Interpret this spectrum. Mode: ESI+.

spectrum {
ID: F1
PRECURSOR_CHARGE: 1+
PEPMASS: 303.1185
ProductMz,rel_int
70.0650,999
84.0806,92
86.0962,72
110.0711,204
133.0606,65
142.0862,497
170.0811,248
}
C12H19N2O7+; most likely C12H18N2O7 as [M+H]+. No structure assigned. (p = 0.99). Retention time: 72 s.
Peaks: 70.0650: C4H8N+; 84.0806: C5H10N+; 86.0962: C5H12N+; 133.0606: C4H9N2O3+; 142.0862: C7H12NO2+; 170.0811: C8H12NO3+

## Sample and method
Source: Mus musculus
MS platform: Q Exactive
Preparation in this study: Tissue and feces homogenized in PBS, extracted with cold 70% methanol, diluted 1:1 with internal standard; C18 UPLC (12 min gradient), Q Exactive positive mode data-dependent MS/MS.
Extract: 70% methanol
Material: feces
Genotype: Baat knockout
Dataset: BAAT knockout mouse metabolome
